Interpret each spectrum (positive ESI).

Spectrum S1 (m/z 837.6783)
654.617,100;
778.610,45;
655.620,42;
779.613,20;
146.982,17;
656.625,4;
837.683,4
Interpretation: Ion C47H95N2NaO6P+, likely [M+Na]+ of C47H95N2O6P; structure open. Likely class: Sphingolipids. Retention 1444 s.
Fragment ions: 146.982: C2H5NaO4P+ | 778.610: C44H86NNaO6P+ (C3H9N lost) | 837.683: precursor

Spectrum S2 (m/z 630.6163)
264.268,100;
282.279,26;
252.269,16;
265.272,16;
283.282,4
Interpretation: Cer 18:1;O2/24:1, C42H81NO3, [M+H-H2O]+; ceramide by its class-specific fragments. Retention 1455 s.
Fragment ions: 252.269: C17H34N+ | 264.268: C18H34N+ | 282.279: C18H36NO+

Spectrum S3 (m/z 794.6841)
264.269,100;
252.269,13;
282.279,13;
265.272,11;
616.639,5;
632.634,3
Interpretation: Ion C48H92NO7+, likely [M+H-H2O]+ of C48H93NO8; structure open. Likely class: Sphingolipids. Retention 1457 s.
Fragment ions: 252.269: C17H34N+ | 264.269: C18H34N+ | 282.279: C18H36NO+ | 616.639: C42H82NO+

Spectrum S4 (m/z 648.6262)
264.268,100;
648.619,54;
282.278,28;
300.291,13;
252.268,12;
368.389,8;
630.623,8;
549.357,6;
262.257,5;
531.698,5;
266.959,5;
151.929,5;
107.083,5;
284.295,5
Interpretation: ceramide; Cer 18:1;O2/24:1; C42H81NO3; [M+H]+. Retention 1459 s.
Fragment ions: 252.268: C17H34N+ | 264.268: C18H34N+ | 282.278: C18H36NO+ | 284.295: C18H38NO+ | 300.291: C18H38NO2+ | 368.389: C24H50NO+

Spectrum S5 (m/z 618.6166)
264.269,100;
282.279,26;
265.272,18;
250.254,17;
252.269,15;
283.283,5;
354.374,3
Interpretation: Level 3: Cer 18:1;O2/23:0 | C41H81NO3 | [M+H-H2O]+. Double-bond positions are not determined. Retention 1483 s.
Fragment ions: 250.254: C17H32N+ | 252.269: C17H34N+ | 264.269: C18H34N+ | 282.279: C18H36NO+

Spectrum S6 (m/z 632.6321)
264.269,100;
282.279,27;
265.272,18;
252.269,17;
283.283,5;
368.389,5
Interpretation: Cer 18:1;O2/24:0, C42H83NO3, [M+H-H2O]+; ceramide by its class-specific fragments. Retention 1504 s.
Fragment ions: 252.269: C17H34N+ | 264.269: C18H34N+ | 282.279: C18H36NO+ | 368.389: C24H50NO+

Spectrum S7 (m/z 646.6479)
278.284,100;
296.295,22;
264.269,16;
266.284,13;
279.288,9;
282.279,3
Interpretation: Ion formula C43H84NO2+; adduct and structure open. Likely class: Sphingolipids. Retention 1522 s.
Fragment ions: 264.269: C18H34N+ | 266.284: C18H36N+ | 278.284: C19H36N+ | 296.295: C19H38NO+

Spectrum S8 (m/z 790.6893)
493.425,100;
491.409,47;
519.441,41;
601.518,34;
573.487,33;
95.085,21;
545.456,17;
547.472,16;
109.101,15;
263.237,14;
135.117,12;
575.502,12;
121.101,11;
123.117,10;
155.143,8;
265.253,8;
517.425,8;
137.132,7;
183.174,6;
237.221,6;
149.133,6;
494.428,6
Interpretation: Level 3: TG 46:3 | C49H88O6 | [M+NH4]+. Retention 1556 s.
Fragment ions: 95.085: C7H11+ | 109.101: C8H13+ | 121.101: C9H13+ | 123.117: C9H15+ | 135.117: C10H15+ | 137.132: C10H17+ | 149.133: C11H17+ | 155.143: C10H19O+ | 183.174: C12H23O+ | 237.221: C16H29O+ | 263.237: C18H31O+ | 265.253: C18H33O+ | 491.409: C31H55O4+ | 493.425: C31H57O4+ | 517.425: C33H57O4+ | 519.441: C33H59O4+ | 545.456: C35H61O4+ | 547.472: C35H63O4+ | 573.487: C37H65O4+ | 575.502: C37H67O4+ | 601.518: C39H69O4+

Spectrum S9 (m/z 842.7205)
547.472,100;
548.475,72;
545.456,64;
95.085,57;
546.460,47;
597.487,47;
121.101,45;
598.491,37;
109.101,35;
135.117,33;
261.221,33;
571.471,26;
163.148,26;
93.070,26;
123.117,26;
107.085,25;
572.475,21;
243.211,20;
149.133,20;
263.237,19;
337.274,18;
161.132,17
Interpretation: Lipid: TG 50:5 (C53H92O6, [M+NH4]+). Retention 1569 s.
Fragment ions: 93.070: C7H9+ | 95.085: C7H11+ | 107.085: C8H11+ | 109.101: C8H13+ | 121.101: C9H13+ | 123.117: C9H15+ | 135.117: C10H15+ | 149.133: C11H17+ | 161.132: C12H17+ | 163.148: C12H19+ | 243.211: C18H27+ | 261.221: C18H29O+ | 263.237: C18H31O+ | 337.274: C21H37O3+ | 545.456: C35H61O4+ | 547.472: C35H63O4+ | 571.471: C37H63O4+ | 597.487: C39H65O4+

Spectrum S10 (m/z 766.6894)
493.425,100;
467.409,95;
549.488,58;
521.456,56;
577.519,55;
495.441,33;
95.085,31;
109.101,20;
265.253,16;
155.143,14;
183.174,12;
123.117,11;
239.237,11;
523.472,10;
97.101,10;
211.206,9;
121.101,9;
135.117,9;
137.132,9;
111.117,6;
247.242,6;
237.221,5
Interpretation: Lipid: TG 44:1 (C47H88O6, [M+NH4]+). Only the total of carbons and double bonds is known. Retention 1586 s.
Fragment ions: 95.085: C7H11+ | 97.101: C7H13+ | 109.101: C8H13+ | 111.117: C8H15+ | 121.101: C9H13+ | 123.117: C9H15+ | 135.117: C10H15+ | 137.132: C10H17+ | 155.143: C10H19O+ | 183.174: C12H23O+ | 211.206: C14H27O+ | 237.221: C16H29O+ | 239.237: C16H31O+ | 247.242: C18H31+ | 265.253: C18H33O+ | 467.409: C29H55O4+ | 493.425: C31H57O4+ | 495.441: C31H59O4+ | 521.456: C33H61O4+ | 523.472: C33H63O4+ | 549.488: C35H65O4+ | 577.519: C37H69O4+

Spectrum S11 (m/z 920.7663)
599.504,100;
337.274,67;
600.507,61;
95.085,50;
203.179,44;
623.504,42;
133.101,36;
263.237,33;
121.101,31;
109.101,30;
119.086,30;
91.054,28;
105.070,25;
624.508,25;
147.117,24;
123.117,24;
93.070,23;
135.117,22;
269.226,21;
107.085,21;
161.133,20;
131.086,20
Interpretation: triacylglycerol; TG 56:8; C59H98O6; [M+NH4]+. Retention 1590 s.
Fragment ions: 91.054: C7H7+ | 93.070: C7H9+ | 95.085: C7H11+ | 105.070: C8H9+ | 107.085: C8H11+ | 109.101: C8H13+ | 119.086: C9H11+ | 121.101: C9H13+ | 123.117: C9H15+ | 131.086: C10H11+ | 133.101: C10H13+ | 135.117: C10H15+ | 147.117: C11H15+ | 161.133: C12H17+ | 203.179: C15H23+ | 263.237: C18H31O+ | 269.226: C20H29+ | 337.274: C21H37O3+ | 599.504: C39H67O4+ | 623.504: C41H67O4+

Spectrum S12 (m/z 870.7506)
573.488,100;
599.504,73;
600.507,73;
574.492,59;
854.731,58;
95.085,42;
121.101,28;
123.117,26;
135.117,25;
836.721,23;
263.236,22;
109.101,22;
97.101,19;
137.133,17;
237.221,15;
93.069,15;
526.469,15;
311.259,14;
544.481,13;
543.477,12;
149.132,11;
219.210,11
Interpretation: [M+NH4]+ of TG 52:5, C55H96O6 (rule-based lipid annotation). Only the total of carbons and double bonds is known. Retention 1593 s.
Fragment ions: 93.069: C7H9+ | 95.085: C7H11+ | 97.101: C7H13+ | 109.101: C8H13+ | 121.101: C9H13+ | 123.117: C9H15+ | 135.117: C10H15+ | 137.133: C10H17+ | 149.132: C11H17+ | 219.210: C16H27+ | 237.221: C16H29O+ | 263.236: C18H31O+ | 311.259: C22H33N+• | 543.477: C36H63O3+ | 573.488: C37H65O4+ | 599.504: C39H67O4+ | 836.721: C55H96O5+•

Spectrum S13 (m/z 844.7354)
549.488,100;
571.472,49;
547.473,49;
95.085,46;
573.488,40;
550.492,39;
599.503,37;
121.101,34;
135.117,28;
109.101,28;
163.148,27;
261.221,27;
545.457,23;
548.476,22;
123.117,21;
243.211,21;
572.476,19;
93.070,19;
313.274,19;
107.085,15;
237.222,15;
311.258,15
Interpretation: Lipid: TG 50:4 (C53H94O6, [M+NH4]+). Retention 1600 s.
Fragment ions: 93.070: C7H9+ | 95.085: C7H11+ | 107.085: C8H11+ | 109.101: C8H13+ | 121.101: C9H13+ | 123.117: C9H15+ | 135.117: C10H15+ | 163.148: C12H19+ | 237.222: C16H29O+ | 243.211: C18H27+ | 261.221: C18H29O+ | 311.258: C19H35O3+ | 313.274: C19H37O3+ | 545.457: C35H61O4+ | 547.473: C35H63O4+ | 549.488: C35H65O4+ | 571.472: C37H63O4+ | 573.488: C37H65O4+ | 599.503: C39H67O4+

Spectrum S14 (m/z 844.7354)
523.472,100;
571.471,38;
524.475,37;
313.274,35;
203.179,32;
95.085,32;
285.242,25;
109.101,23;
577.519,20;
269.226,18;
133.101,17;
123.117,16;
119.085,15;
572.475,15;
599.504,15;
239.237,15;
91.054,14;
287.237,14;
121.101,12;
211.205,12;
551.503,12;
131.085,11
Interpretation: Level 3: TG 50:4 | C53H94O6 | [M+NH4]+. Retention 1612 s.
Fragment ions: 91.054: C7H7+ | 95.085: C7H11+ | 109.101: C8H13+ | 119.085: C9H11+ | 121.101: C9H13+ | 123.117: C9H15+ | 131.085: C10H11+ | 133.101: C10H13+ | 203.179: C15H23+ | 211.205: C14H27O+ | 239.237: C16H31O+ | 269.226: C20H29+ | 285.242: C17H33O3+ | 287.237: C20H31O+ | 313.274: C19H37O3+ | 523.472: C33H63O4+ | 551.503: C35H67O4+ | 571.471: C37H63O4+ | 577.519: C37H69O4+ | 599.504: C39H67O4+

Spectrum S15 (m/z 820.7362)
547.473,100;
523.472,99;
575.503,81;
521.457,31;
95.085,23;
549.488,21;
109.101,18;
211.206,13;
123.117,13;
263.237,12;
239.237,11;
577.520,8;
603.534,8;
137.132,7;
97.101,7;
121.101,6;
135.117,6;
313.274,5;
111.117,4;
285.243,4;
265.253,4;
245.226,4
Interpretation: Level 3: TG 48:2 | C51H94O6 | [M+NH4]+. Retention 1623 s.
Fragment ions: 95.085: C7H11+ | 97.101: C7H13+ | 109.101: C8H13+ | 111.117: C8H15+ | 121.101: C9H13+ | 123.117: C9H15+ | 135.117: C10H15+ | 137.132: C10H17+ | 211.206: C14H27O+ | 239.237: C16H31O+ | 245.226: C18H29+ | 263.237: C18H31O+ | 265.253: C18H33O+ | 285.243: C17H33O3+ | 313.274: C19H37O3+ | 521.457: C33H61O4+ | 523.472: C33H63O4+ | 547.473: C35H63O4+ | 549.488: C35H65O4+ | 575.503: C37H67O4+ | 577.520: C37H69O4+ | 603.534: C39H71O4+

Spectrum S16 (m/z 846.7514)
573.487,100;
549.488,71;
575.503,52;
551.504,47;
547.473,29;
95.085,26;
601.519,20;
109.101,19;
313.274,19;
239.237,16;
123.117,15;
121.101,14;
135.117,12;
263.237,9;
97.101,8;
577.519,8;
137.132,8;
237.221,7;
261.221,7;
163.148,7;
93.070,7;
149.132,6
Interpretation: [M+NH4]+ of TG 50:3, C53H96O6 (rule-based lipid annotation). Retention 1630 s.
Fragment ions: 93.070: C7H9+ | 95.085: C7H11+ | 97.101: C7H13+ | 109.101: C8H13+ | 121.101: C9H13+ | 123.117: C9H15+ | 135.117: C10H15+ | 137.132: C10H17+ | 149.132: C11H17+ | 163.148: C12H19+ | 237.221: C16H29O+ | 239.237: C16H31O+ | 261.221: C18H29O+ | 263.237: C18H31O+ | 313.274: C19H37O3+ | 547.473: C35H63O4+ | 549.488: C35H65O4+ | 551.504: C35H67O4+ | 573.487: C37H65O4+ | 575.503: C37H67O4+ | 577.519: C37H69O4+ | 601.519: C39H69O4+

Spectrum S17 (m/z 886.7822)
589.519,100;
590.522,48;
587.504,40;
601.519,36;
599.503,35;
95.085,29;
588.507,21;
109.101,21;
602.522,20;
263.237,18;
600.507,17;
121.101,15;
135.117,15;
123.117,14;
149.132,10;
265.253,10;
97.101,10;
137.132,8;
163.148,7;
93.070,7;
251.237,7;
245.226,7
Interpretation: Lipid: TG 53:4 (C56H100O6, [M+NH4]+). Sum composition; the individual chains are not resolved. Retention 1639 s.
Fragment ions: 93.070: C7H9+ | 95.085: C7H11+ | 97.101: C7H13+ | 109.101: C8H13+ | 121.101: C9H13+ | 123.117: C9H15+ | 135.117: C10H15+ | 137.132: C10H17+ | 149.132: C11H17+ | 163.148: C12H19+ | 245.226: C18H29+ | 251.237: C17H31O+ | 263.237: C18H31O+ | 265.253: C18H33O+ | 587.504: C38H67O4+ | 589.519: C38H69O4+ | 599.503: C39H67O4+ | 601.519: C39H69O4+

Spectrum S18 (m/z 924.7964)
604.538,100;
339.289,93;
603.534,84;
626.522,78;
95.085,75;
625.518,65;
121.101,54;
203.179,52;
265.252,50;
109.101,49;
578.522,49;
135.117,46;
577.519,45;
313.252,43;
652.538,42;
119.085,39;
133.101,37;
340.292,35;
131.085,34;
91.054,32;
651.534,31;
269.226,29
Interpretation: triacylglycerol; TG 56:6; C59H102O6; [M+NH4]+. Retention 1641 s.
Fragment ions: 91.054: C7H7+ | 95.085: C7H11+ | 109.101: C8H13+ | 119.085: C9H11+ | 121.101: C9H13+ | 131.085: C10H11+ | 133.101: C10H13+ | 135.117: C10H15+ | 203.179: C15H23+ | 265.252: C18H33O+ | 269.226: C20H29+ | 313.252: C22H33O+ | 339.289: C21H39O3+ | 577.519: C37H69O4+ | 603.534: C39H71O4+ | 625.518: C41H69O4+ | 651.534: C43H71O4+

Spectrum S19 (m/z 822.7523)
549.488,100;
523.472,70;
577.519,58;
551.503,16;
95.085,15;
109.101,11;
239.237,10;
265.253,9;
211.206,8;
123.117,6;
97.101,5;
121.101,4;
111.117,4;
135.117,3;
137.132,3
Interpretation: Level 3: TG 48:1 | C51H96O6 | [M+NH4]+. Retention 1645 s.
Fragment ions: 95.085: C7H11+ | 97.101: C7H13+ | 109.101: C8H13+ | 111.117: C8H15+ | 121.101: C9H13+ | 123.117: C9H15+ | 211.206: C14H27O+ | 239.237: C16H31O+ | 265.253: C18H33O+ | 523.472: C33H63O4+ | 549.488: C35H65O4+ | 551.503: C35H67O4+ | 577.519: C37H69O4+

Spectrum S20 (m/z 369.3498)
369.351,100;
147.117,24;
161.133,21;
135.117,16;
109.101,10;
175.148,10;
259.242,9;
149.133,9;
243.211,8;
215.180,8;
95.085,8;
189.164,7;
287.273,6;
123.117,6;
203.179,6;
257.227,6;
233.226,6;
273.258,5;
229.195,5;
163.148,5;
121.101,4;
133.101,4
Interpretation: Ion formula C27H45+; adduct and structure open. Likely class: Steroids and steroid derivatives. Retention 1648 s.
Fragment ions: 95.085: C7H11+ | 109.101: C8H13+ | 121.101: C9H13+ | 123.117: C9H15+ | 133.101: C10H13+ | 135.117: C10H15+ | 147.117: C11H15+ | 149.133: C11H17+ | 161.133: C12H17+ | 163.148: C12H19+ | 175.148: C13H19+ | 189.164: C14H21+ | 203.179: C15H23+ | 215.180: C16H23+ | 229.195: C17H25+ | 233.226: C17H29+ | 243.211: C18H27+ | 257.227: C19H29+ | 259.242: C19H31+ | 273.258: C20H33+ (C7H12 lost) | 287.273: C21H35+ (C6H10 lost) | 369.351: precursor

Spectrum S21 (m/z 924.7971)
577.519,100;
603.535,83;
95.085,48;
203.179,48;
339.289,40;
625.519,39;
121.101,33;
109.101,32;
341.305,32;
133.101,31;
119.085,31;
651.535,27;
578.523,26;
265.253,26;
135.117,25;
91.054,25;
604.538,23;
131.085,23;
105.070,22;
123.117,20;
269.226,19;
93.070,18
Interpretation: [M+NH4]+ of TG 56:6, C59H102O6 (rule-based lipid annotation). Retention 1652 s.
Fragment ions: 91.054: C7H7+ | 93.070: C7H9+ | 95.085: C7H11+ | 105.070: C8H9+ | 109.101: C8H13+ | 119.085: C9H11+ | 121.101: C9H13+ | 123.117: C9H15+ | 131.085: C10H11+ | 133.101: C10H13+ | 135.117: C10H15+ | 203.179: C15H23+ | 265.253: C18H33O+ | 269.226: C20H29+ | 339.289: C21H39O3+ | 341.305: C21H41O3+ | 577.519: C37H69O4+ | 603.535: C39H71O4+ | 625.519: C41H69O4+ | 651.535: C43H71O4+

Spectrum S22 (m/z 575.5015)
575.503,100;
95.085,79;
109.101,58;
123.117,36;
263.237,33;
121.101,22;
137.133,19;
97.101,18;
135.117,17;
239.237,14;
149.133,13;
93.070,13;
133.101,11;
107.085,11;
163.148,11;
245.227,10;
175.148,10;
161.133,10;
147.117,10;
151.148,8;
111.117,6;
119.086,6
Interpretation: Ion formula C37H67O4+; adduct and structure open. Likely class: Glycerolipids. Retention 1654 s.
Fragment ions: 93.070: C7H9+ | 95.085: C7H11+ | 97.101: C7H13+ | 107.085: C8H11+ | 109.101: C8H13+ | 111.117: C8H15+ | 119.086: C9H11+ | 121.101: C9H13+ | 123.117: C9H15+ | 133.101: C10H13+ | 135.117: C10H15+ | 137.133: C10H17+ | 147.117: C11H15+ | 149.133: C11H17+ | 151.148: C11H19+ | 161.133: C12H17+ | 163.148: C12H19+ | 175.148: C13H19+ | 239.237: C16H31O+ | 245.227: C18H29+ | 263.237: C18H31O+ | 575.503: precursor

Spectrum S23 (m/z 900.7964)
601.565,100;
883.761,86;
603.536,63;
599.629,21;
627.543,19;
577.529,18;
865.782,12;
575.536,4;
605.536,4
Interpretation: Ion formula C57H106NO6+; adduct and structure open. Likely class: Glycerolipids. Retention 1656 s.
Fragment ions: 603.536: C39H71O4+

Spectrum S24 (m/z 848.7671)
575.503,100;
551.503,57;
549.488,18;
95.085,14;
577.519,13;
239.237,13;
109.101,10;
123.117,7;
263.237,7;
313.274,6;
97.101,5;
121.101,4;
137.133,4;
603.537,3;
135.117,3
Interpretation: [M+NH4]+ of TG 50:2, C53H98O6 (rule-based lipid annotation). Retention 1656 s.
Fragment ions: 95.085: C7H11+ | 97.101: C7H13+ | 109.101: C8H13+ | 121.101: C9H13+ | 123.117: C9H15+ | 239.237: C16H31O+ | 263.237: C18H31O+ | 313.274: C19H37O3+ | 549.488: C35H65O4+ | 551.503: C35H67O4+ | 575.503: C37H67O4+ | 577.519: C37H69O4+

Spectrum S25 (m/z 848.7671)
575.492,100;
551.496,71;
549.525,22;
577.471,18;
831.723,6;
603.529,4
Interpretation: Ion formula C53H102NO6+; adduct and structure open. Likely class: Glycerolipids. Retention 1656 s.
Fragment ions: 549.525: C36H69O3+ | 575.492: C36H65NO4+• | 577.471: C35H63NO5+•

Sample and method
Organism or sample type: Homo sapiens
Mass spectrometer: LTQ Velos ETD
Study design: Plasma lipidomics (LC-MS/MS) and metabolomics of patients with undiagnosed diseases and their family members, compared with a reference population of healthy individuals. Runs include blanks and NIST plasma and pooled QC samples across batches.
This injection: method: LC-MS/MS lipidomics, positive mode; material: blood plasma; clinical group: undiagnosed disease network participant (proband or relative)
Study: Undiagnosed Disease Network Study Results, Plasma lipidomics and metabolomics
